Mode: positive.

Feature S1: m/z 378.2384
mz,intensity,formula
86.0960,100,C5H12N+
213.1593,59,C11H21N2O2+
185.1643,45,C10H21N2O+
72.0804,24,C4H10N+
120.0804,23,C8H10N+
263.1385,9,C14H19N2O3+
376.2226,6,
378.2366,3,C20H32N3O4+ (precursor)
Annotation: Ion C20H32N3O4+, likely [M+H]+ of C20H31N3O4; structure open. Likely class: Polypeptides. Estimated probability 0.99. Elutes at 6.2 min.
Structure candidates for C20H31N3O4 [M+H]+, most likely first: Ile-Val-Phe, CCC(C)C(N)C(=O)NC(C(=O)NC(Cc1ccccc1)C(=O)O)C(C)C 0.44 | Leu-Val-Phe, CC(C)CC(N)C(=O)NC(C(=O)NC(Cc1ccccc1)C(=O)O)C(C)C 0.04 | Val-Ile-Phe, CCC(C)C(NC(=O)C(N)C(C)C)C(=O)NC(Cc1ccccc1)C(=O)O 0.03 | something else 0.49

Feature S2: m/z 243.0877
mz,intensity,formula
243.0873,100,C12H11N4O2+ (precursor)
172.0869,41,C10H10N3+ (C2HNO2 lost)
198.0654,41,C11H8N3O+ (CH3NO lost)
145.0748,10,C9H9N2+ (C3H2N2O2 lost)
86.0956,5,
Annotation: Best structure, with high confidence: lumichrome, Cc1cc2nc3[nH]c(=O)[nH]c(=O)c3nc2cc1C (C12H10N4O2, [M+H]+). Likely class: Pteridines and derivatives. Estimated probability 0.94. Elutes at 6.3 min.
Structure candidates for C12H10N4O2 [M+H]+, most likely first: lumichrome, Cc1cc2nc3[nH]c(=O)[nH]c(=O)c3nc2cc1C 0.94 | something else 0.06

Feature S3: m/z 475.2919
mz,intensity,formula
229.1543,100,C11H21N2O3+
120.0803,36,C8H10N+
70.0646,34,C4H8N+
86.0964,19,C5H12N+
475.2901,5,C25H39N4O5+ (precursor)
263.1375,4,C14H19N2O3+
183.1496,4,
Annotation: Ion C25H39N4O5+, likely [M+H]+ of C25H38N4O5; structure open. Likely class: Polypeptides. Estimated probability 0.97. Elutes at 6.5 min.
Structure candidates for C25H38N4O5 [M+H]+, most likely first: CCC(C)C(NC(=O)C1CCCN1C(=O)C(Cc1ccccc1)NC(=O)C(N)C(C)C)C(=O)O (in silico) 0.08 | CC(C)CC(NC(=O)C1CCCN1C(=O)C(Cc1ccccc1)NC(=O)C(N)C(C)C)C(=O)O (in silico) 0.07 | something else 0.85

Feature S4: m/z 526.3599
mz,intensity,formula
229.1547,100,C11H21N2O3+
86.0961,44,C5H12N+
70.0648,34,C4H8N+
199.1806,26,C11H23N2O+
300.1921,20,
526.3593,19,C26H48N5O6+ (precursor)
227.1755,10,C12H23N2O2+
141.1024,8,C7H13N2O+
120.0809,6,C8H10N+
169.0969,5,C8H13N2O2+
Annotation: Ion C26H48N5O6+, likely [M+H]+ of C26H47N5O6; structure open. Likely class: Polypeptides. Estimated probability 0.98. Elutes at 6.6 min.

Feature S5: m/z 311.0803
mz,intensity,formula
311.0800,100,C12H15N4O4S+ (precursor)
156.0762,71,C6H10N3O2+ (piece *Nc1cc(OC)nc(OC)n1)
108.0439,53,C6H6NO+
92.0490,32,C6H6N+ (piece *c1ccc(N)cc1)
154.0605,11,C6H8N3O2+ (piece *Nc1cc(OC)nc(OC)n1)
173.0579,7,C9H7N3O+•
127.0505,4,C5H7N2O2+
120.0798,2,
Annotation: Level 2: Sulfadimethoxine | C12H14N4O4S | [M+H]+ | COc1cc(NS(=O)(=O)c2ccc(N)cc2)nc(OC)n1. Class: Benzenoids > Benzene and substituted derivatives. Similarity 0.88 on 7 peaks. Elutes at 7.0 min.

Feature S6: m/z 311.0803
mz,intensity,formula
311.0804,100,C12H15N4O4S+ (precursor)
156.0764,70,C6H10N3O2+ (piece *Nc1cc(OC)nc(OC)n1)
108.0440,55,C6H6NO+
92.0491,37,C6H6N+ (piece *c1ccc(N)cc1)
154.0606,10,C6H8N3O2+ (piece *Nc1cc(OC)nc(OC)n1)
173.0582,8,
157.0797,5,
127.0499,5,C5H7N2O2+
80.0492,2,C5H6N+
Annotation: [M+H]+, C12H14N4O4S, COc1cc(NS(=O)(=O)c2ccc(N)cc2)nc(OC)n1, Sulfadimethoxine [level 2]. Class: Benzenoids / Benzene and substituted derivatives. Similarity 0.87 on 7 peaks. Elutes at 7.0 min.

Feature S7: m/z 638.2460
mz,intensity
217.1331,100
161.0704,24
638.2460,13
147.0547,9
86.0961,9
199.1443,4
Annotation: Unknown. Elutes at 7.3 min.

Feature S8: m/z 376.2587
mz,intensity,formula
376.2591,100,C21H34N3O3+ (precursor)
209.1279,21,C11H17N2O2+
292.2016,21,C16H26N3O2+ (C5H8O lost)
302.1867,17,C19H26O3+•
275.1744,10,C16H23N2O2+
218.1286,9,C12H16N3O+
126.0543,4,C6H8NO2+
Annotation: The ion is C21H34N3O3+. Likely class: Benzene and substituted derivatives. Estimated probability 0.94. Elutes at 10.2 min.

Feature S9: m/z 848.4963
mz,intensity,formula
848.4957,100,C38H70N7O14+ (precursor)
131.0810,46,C5H11N2O2+
278.1345,39,
339.2637,38,C19H35N2O3+
357.2747,36,
128.0700,26,C6H10NO2+
86.0596,24,C4H8NO+
260.1232,23,C10H18N3O5+
191.1023,22,C7H15N2O4+
450.2187,21,
145.0968,16,C6H13N2O2+
173.0915,12,C7H13N2O3+
399.2839,10,
209.1900,9,C14H25O+
114.0541,9,C5H8NO2+
232.1288,9,
432.2078,9,
571.3693,4,
218.1123,3,C8H16N3O4+
286.1405,2,C13H16N7O+
Annotation: Ion C38H70N7O14+, likely [M+H]+ of C38H69N7O14; structure open. Estimated probability 0.90. Elutes at 10.4 min.
Structure candidates for C38H69N7O14 [M+H]+, most likely first: CCCCCCCCCCCC(O)CC(=O)NC(CCCN(O)C(C)=O)C(=O)NC(CCCN(O)C(C)=O)C(=O)NC(CO)C(=O)NC(CCCN(O)C(C)=O)C(=O)O (in silico) 0.20 | something else 0.80

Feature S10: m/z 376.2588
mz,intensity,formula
376.2591,100,C21H34N3O3+ (precursor)
292.2016,21,C16H26N3O2+ (C5H8O lost)
209.1279,20,C11H17N2O2+
302.1864,16,
275.1746,10,C16H23N2O2+
218.1282,10,C12H16N3O+
125.0702,4,C6H9N2O+
Annotation: The ion is C21H34N3O3+. Likely class: Benzene and substituted derivatives. Estimated probability 0.94. Elutes at 10.4 min.

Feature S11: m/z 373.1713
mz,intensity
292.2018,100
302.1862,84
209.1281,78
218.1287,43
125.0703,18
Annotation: Not annotated. Elutes at 10.5 min.

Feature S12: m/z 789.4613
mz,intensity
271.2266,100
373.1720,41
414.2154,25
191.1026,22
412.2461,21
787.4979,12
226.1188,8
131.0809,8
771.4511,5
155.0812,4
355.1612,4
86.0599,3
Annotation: No annotation. Elutes at 10.5 min.

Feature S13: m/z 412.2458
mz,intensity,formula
271.2261,100,C16H31O3+
412.2463,14,C18H39NO7P+ (precursor)
240.2318,10,C15H30NO+
394.2353,8,C18H37NO6P+ (H2O lost)
95.0853,6,C7H11+
109.1008,5,C8H13+
81.0697,4,C6H9+
123.1166,4,
Annotation: [M+H]+ of LPE 13:0, C18H38NO7P (rule-based lipid annotation). Elutes at 10.6 min.

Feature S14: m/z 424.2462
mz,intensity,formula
283.2267,100,C17H31O3+
424.2458,37,C19H39NO7P+ (precursor)
131.0809,25,
86.0596,20,C4H8NO+
114.0545,13,C5H8NO2+
252.2316,9,C16H30NO+
191.1025,7,
112.0750,6,C6H10NO+
70.0646,5,C4H8N+
95.0850,5,C7H11+
209.1897,4,C14H25O+
Annotation: Fragments are those of a lysophosphatidylethanolamine. Mass fits LPE 14:1, C19H38NO7P, as [M+H]+. Double-bond position and branching are not determined. Elutes at 10.7 min.

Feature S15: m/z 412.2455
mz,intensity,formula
271.2264,100,C16H31O3+
412.2451,19,C18H39NO7P+ (precursor)
240.2319,13,C15H30NO+
394.2351,10,C18H37NO6P+ (H2O lost)
95.0849,6,C7H11+
109.1007,5,C8H13+
123.1164,4,
71.0854,3,
155.0100,3,
Annotation: [M+H]+ of LPE 13:0, C18H38NO7P (rule-based lipid annotation). Elutes at 10.7 min.

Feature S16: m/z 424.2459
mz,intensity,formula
283.2264,100,C17H31O3+
424.2454,28,C19H39NO7P+ (precursor)
86.0599,20,C4H8NO+
131.0812,18,
406.2351,14,C19H37NO6P+ (H2O lost)
114.0543,11,C5H8NO2+
252.2313,9,C16H30NO+
70.0647,7,C4H8N+
363.1918,7,C17H32O6P+ (C2H7NO lost)
112.0751,6,C6H10NO+
95.0852,6,C7H11+
98.9840,5,H4O4P+
155.0102,5,C3H8O5P+
191.1020,4,
Annotation: lysophosphatidylethanolamine; LPE 14:1; C19H38NO7P; [M+H]+. The chain is known only by its carbons and double bonds. Elutes at 10.7 min.

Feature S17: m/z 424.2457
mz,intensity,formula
283.2261,100,C17H31O3+
424.2451,30,C19H39NO7P+ (precursor)
406.2349,15,C19H37NO6P+ (H2O lost)
86.0597,13,C4H8NO+
252.2311,12,C16H30NO+
131.0810,11,
112.0753,8,C6H10NO+
70.0646,6,C4H8N+
114.0542,6,C5H8NO2+
95.0851,5,C7H11+
121.1007,5,C9H13+
155.0096,5,C3H8O5P+
98.9838,4,
191.1020,3,
Annotation: Fragments are those of a lysophosphatidylethanolamine. Mass fits LPE 14:1, C19H38NO7P, as [M+H]+. Elutes at 10.7 min.

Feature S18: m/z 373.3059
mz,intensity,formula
115.0862,100,C5H11N2O+
70.0647,53,C4H8N+
373.3053,52,C20H41N2O4+ (precursor)
355.2956,26,C20H39N2O3+ (H2O lost)
141.0658,3,
Annotation: Ion C20H41N2O4+, likely [M+H]+ of C20H40N2O4; structure open. Likely class: Carboxylic acids and derivatives. Estimated probability 0.99. Elutes at 10.8 min.

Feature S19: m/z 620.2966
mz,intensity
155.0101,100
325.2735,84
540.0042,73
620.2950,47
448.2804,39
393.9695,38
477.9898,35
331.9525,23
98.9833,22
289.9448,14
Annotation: Not annotated. Elutes at 10.8 min.

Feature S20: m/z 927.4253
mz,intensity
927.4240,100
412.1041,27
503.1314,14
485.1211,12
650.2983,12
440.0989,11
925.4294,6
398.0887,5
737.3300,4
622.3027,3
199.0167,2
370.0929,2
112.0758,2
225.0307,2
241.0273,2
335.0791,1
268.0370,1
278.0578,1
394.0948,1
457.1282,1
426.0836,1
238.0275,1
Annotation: No confident match or formula. Elutes at 11.0 min.

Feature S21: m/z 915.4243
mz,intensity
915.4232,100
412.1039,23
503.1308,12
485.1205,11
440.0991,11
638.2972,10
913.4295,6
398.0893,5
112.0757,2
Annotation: No annotation. Elutes at 11.1 min.

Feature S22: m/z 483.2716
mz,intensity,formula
311.2576,100,C19H35O3+
98.9838,18,H4O4P+
155.0099,10,C3H8O5P+
95.0853,9,C7H11+
83.0853,8,C6H11+
121.1011,6,C9H13+
173.0204,5,C3H10O6P+
447.2499,5,C22H40O7P+ (2 H2O lost)
135.1168,5,C10H15+
69.0695,4,C5H9+
109.1007,4,
237.2201,3,
123.1164,2,
111.1164,2,
149.1324,2,
Annotation: Ion C22H44O9P+, likely [M+H]+ of C22H43O9P; structure open. Likely class: Glycerophospholipids. Estimated probability 0.97. Elutes at 11.5 min.

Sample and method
Organism: Vibrio
MS platform: impact II
Sample metadata: strain: Of-T6-21; medium: agar; extract: Lyophilized
Project: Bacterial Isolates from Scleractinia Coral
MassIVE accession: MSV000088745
